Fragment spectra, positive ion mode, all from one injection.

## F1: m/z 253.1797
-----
81.0704;71 <C6H9+>
93.0703;64 <C7H9+>
95.0495;79 <C6H7O+>
95.0860;96 <C7H11+>
97.0288;102 <C5H5O2+>
107.0860;67 <C8H11+>
109.1014;79 <C8H13+>
119.0857;88 <C9H11+>
121.1015;54 <C9H13+>
123.0444;96 <C7H7O2+>
123.1171;58 <C9H15+>
133.1013;107
137.0961;61 <C9H13O+>
141.0547;456 <C7H9O3+>
145.1012;50
147.1169;88 <C11H15+>
151.1120;50 <C10H15O+>
161.0963;60
171.1169;56 <C13H15+ (loss of C2H10O3)>
179.1066;236 <C11H15O2+ (loss of C4H10O)>
197.1172;999 <C11H17O3+ (loss of C4H8)>
217.1229;79
217.1956;57
225.1277;51
235.1113;63
235.1327;54
235.1695;58 <C15H23O2+ (loss of H2O)>
253.1789;187 <C15H25O3+ (precursor)>
-----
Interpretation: Composition C15H25O3+; not identified further. Possibly formed in the source. (p = 1.00). Observed at 595 s.

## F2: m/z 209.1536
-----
99.0445;204 <C5H7O2+>
111.1172;604 <C8H15+ (loss of C5H6O2)>
209.1536;999 <C13H21O2+ (precursor)>
-----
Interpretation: Composition C13H21O2+; not identified further. (p = 1.00). Observed at 595 s.

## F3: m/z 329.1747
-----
81.0705;279 <C6H9+>
93.0702;222 <C7H9+>
95.0496;248 <C6H7O+>
95.0860;402 <C7H11+>
105.0702;197 <C8H9+>
107.0858;307 <C8H11+>
109.0653;229 <C7H9O+>
109.1014;255 <C8H13+>
119.0858;294 <C9H11+>
121.1015;269 <C9H13+>
133.1013;365
137.0962;295 <C9H13O+>
143.0854;197 <C11H11+>
145.1011;246
157.1013;250
159.1169;244
171.1170;222 <C13H15+>
173.0963;207 <C12H13O+>
185.1334;189 <C14H17+>
187.1113;193 <C13H15O+>
199.1120;213 <C14H15O+>
241.1221;461 <C16H17O2+ (loss of C4H8O2)>
268.2635;740
269.1537;373 <C18H21O2+ (loss of C2H4O2)>
283.1693;323 <C19H23O2+ (loss of CH2O2)>
311.1641;803 <C20H23O3+ (loss of H2O)>
311.2008;485
329.1744;999 <C20H25O4+ (precursor)>
-----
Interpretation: Composition C20H25O4+; not identified further. (p = 1.00). Observed at 597 s.

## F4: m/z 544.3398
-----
86.0970;153 <C5H12N+>
95.0864;66 <C7H11+>
104.1074;357 <C5H14NO+>
107.0865;44 <C8H11+>
119.0863;42 <C9H11+>
125.0000;75 <C2H6O4P+>
184.0733;999 <C5H15NO4P+>
-----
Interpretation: Level 3: LPC 20:4 | C28H50NO7P | [M+H]+. The chain is known only by its carbons and double bonds. Observed at 599 s.

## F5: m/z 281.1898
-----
81.0706;337 <C6H9+>
91.0547;198 <C7H7+>
93.0705;243 <C7H9+>
95.0497;255 <C6H7O+>
95.0861;321 <C7H11+>
105.0702;467 <C8H9+>
107.0860;427 <C8H11+>
109.1015;291 <C8H13+>
119.0858;621 <C9H11+>
121.1014;315 <C9H13+>
131.0857;297 <C10H11+>
133.1013;445
143.0855;604 <C11H11+>
145.1011;292
156.0936;248 <C12H12+•>
157.1014;413
159.0803;353 <C11H11O+>
159.1168;219
161.0960;284 <C11H13O+>
169.1009;238 <C13H13+>
171.1169;516 <C13H15+>
185.1321;201 <C14H17+ (loss of C6H8O)>
197.1322;309 <C15H17+ (loss of C5H8O)>
199.1485;200 <C15H19+ (loss of C5H6O)>
207.1173;266 <C16H15+ (loss of C4H10O)>
221.1348;334
225.1281;209 <C16H17O+ (loss of C4H8)>
281.1903;999 <C20H25O+ (precursor)>
-----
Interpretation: Composition C20H25O+; not identified further. (p = 1.00). Observed at 599 s.

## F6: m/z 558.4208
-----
81.0704;211 <C6H9+>
85.1017;223 <C6H13+>
87.0447;92 <C4H7O2+>
89.0603;999 <C4H9O2+>
91.0548;122 <C7H7+>
93.0706;141 <C7H9+>
95.0498;133 <C6H7O+>
95.0861;239 <C7H11+>
104.1076;105
105.0704;105 <C8H9+>
107.0859;199 <C8H11+>
109.1017;97 <C8H13+>
111.0808;100 <C7H11O+>
119.0859;158 <C9H11+>
121.1017;135 <C9H13+>
123.0809;109 <C8H11O+>
131.0857;95 <C10H11+>
133.0860;534
133.1016;180
135.1168;96 <C10H15+>
145.1017;171
147.0809;130 <C10H11O+>
147.1176;117 <C11H15+>
159.1176;96
177.1122;121 <C8H17O4+>
184.0730;185 <C9H12O4+•>
415.3399;195
433.3532;227 <C24H49O6+>
-----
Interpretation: Ion C27H60NO10+, likely [M+NH4]+ of C27H56O10; structure open. Likely class: Organooxygen compounds. (p = 0.92). Observed at 600 s.
Structure candidates for C27H56O10 [M+NH4]+, most likely first: CCCCCCCCCOCCOCCOCCOCCOCCOCCOCCOCCOCCO 0.18; something else 0.82

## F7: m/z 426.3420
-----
81.0706;50 <C6H9+>
83.0861;48 <C6H11+>
85.1017;192 <C6H13+>
89.0603;999 <C4H9O2+>
95.0861;53 <C7H11+>
109.1015;40 <C8H13+>
119.0859;44 <C9H11+>
121.1016;41 <C9H13+>
133.0860;528
171.1174;43 <C13H15+>
177.1121;178 <C8H17O4+>
195.1203;42
215.2010;72 <C13H27O2+>
283.1751;183 <C12H27O7+>
409.3156;237
-----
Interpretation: Ion C21H48NO7+, likely [M+NH4]+ of C21H44O7; structure open. Likely class: Organooxygen compounds. (p = 0.97). Observed at 601 s.
Structure candidates for C21H44O7 [M+NH4]+, most likely first: CCCCCCCCCOCCOCCOCCOCCOCCOCCO 0.49; something else 0.51

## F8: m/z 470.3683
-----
81.0704;151 <C6H9+>
85.0653;137 <C5H9O+>
85.1016;196 <C6H13+>
89.0602;999 <C4H9O2+>
91.0548;117 <C7H7+>
93.0702;173 <C7H9+>
95.0496;119 <C6H7O+>
95.0861;135 <C7H11+>
104.1075;364
105.0701;117 <C8H9+>
105.1107;147
107.0859;185 <C8H11+>
109.0650;121 <C7H9O+>
109.1015;171 <C8H13+>
119.0857;181 <C9H11+>
121.1013;185 <C9H13+>
123.0805;124 <C8H11O+>
133.0860;464
133.1015;185
137.0969;107 <C9H13O+>
147.0806;115 <C10H11O+>
149.0963;109 <C10H13O+>
159.1168;172
161.0960;123 <C11H13O+>
171.1168;119 <C13H15+>
175.1126;110 <C12H15O+>
177.1122;139 <C8H17O4+>
327.2014;128 <C14H31O8+>
-----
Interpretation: Composition C23H52NO8+; not identified further. (p = 1.00). Observed at 602 s.

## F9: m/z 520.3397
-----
86.0970;204 <C5H12N+>
104.1074;816 <C5H14NO+>
125.0000;89 <C2H6O4P+>
184.0734;999 <C5H15NO4P+>
331.2400;96 <C18H36O3P+>
502.3299;93 <C26H49NO6P+ (loss of H2O)>
520.3397;171 <C26H51NO7P+ (precursor)>
-----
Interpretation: [M+H]+ of LPC 18:2, C26H50NO7P (rule-based lipid annotation). Observed at 603 s.

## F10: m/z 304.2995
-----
91.0547;485 <C7H7+>
95.0860;27 <C7H11+>
212.2372;270 <C14H30N+ (loss of C7H8)>
286.2459;40
304.2998;999 <C21H38N+ (precursor)>
-----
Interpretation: [M]+ of C21H38N: Benzododecinium, CCCCCCCCCCCC[N+](C)(C)Cc1ccccc1, or an isomer much like it. Likely class: Benzene and substituted derivatives. (p = 0.96). Observed at 603 s.
Structure candidates for C21H38N [M]+, most likely first: Benzododecinium, CCCCCCCCCCCC[N+](C)(C)Cc1ccccc1 0.96; something else 0.04

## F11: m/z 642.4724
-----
79.0549;78 <C6H7+>
81.0705;90 <C6H9+>
91.0548;92 <C7H7+>
93.0704;94 <C7H9+>
95.0861;69 <C7H11+>
105.0703;84 <C8H9+>
107.0859;125 <C8H11+>
109.1015;95 <C8H13+>
110.0605;58 <C6H8NO+>
112.0760;64 <C6H10NO+>
117.0703;46 <C9H9+>
119.0858;71 <C9H11+>
121.1014;49 <C9H13+>
131.0857;96 <C10H11+>
133.1013;64
145.1012;48
159.1168;76
164.1070;105 <C10H14NO+>
182.1178;87 <C10H16NO2+>
316.2271;75 <C20H30NO2+>
398.2687;46
416.2797;81 <C25H38NO4+>
506.4000;44 <C34H52NO2+>
524.4103;77 <C34H54NO3+>
588.4413;38 <C39H58NO3+ (loss of 3 H2O)>
606.4517;148 <C39H60NO4+ (loss of 2 H2O)>
624.4623;468 <C39H62NO5+ (loss of H2O)>
642.4730;999 <C39H64NO6+ (precursor)>
-----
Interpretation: Composition C39H64NO6+; not identified further. (p = 0.97). Observed at 604 s.

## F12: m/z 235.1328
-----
81.0704;284 <C6H9+>
91.0547;239 <C7H7+>
93.0705;335 <C7H9+>
95.0860;563 <C7H11+>
105.0704;445 <C8H9+>
107.0859;497 <C8H11+>
109.1017;335 <C8H13+>
119.0858;781 <C9H11+>
121.1014;899 <C9H13+>
133.0649;595 <C9H9O+>
133.1011;847
135.1166;252 <C10H15+>
147.0804;265 <C10H11O+ (loss of C4H8O2)>
147.1169;644 <C11H15+ (loss of C3H4O3)>
151.0755;229 <C9H11O2+ (loss of C5H8O)>
157.1009;229
161.0967;317 <C11H13O+ (loss of C3H6O2)>
161.1328;331 <C12H17+ (loss of C2H2O3)>
165.0907;437 <C10H13O2+ (loss of C4H6O)>
175.1118;427 <C12H15O+ (loss of C2H4O2)>
175.1485;913
179.1060;368
189.1274;254 <C13H17O+ (loss of CH2O2)>
189.1637;675
207.1373;567
217.1225;843 <C14H17O2+ (loss of H2O)>
217.1580;629
235.1325;999 <C14H19O3+ (precursor)>
-----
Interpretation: Composition C14H19O3+; not identified further. (p = 1.00). Observed at 610 s.

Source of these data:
Source given for the study: environmental samples
MS platform: Q Exactive
Preparation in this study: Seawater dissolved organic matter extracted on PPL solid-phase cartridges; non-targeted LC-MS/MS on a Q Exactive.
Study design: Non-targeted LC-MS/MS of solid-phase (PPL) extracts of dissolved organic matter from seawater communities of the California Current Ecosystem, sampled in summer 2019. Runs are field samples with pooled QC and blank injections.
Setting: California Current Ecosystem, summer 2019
Extract: PPL solid-phase extraction
Material: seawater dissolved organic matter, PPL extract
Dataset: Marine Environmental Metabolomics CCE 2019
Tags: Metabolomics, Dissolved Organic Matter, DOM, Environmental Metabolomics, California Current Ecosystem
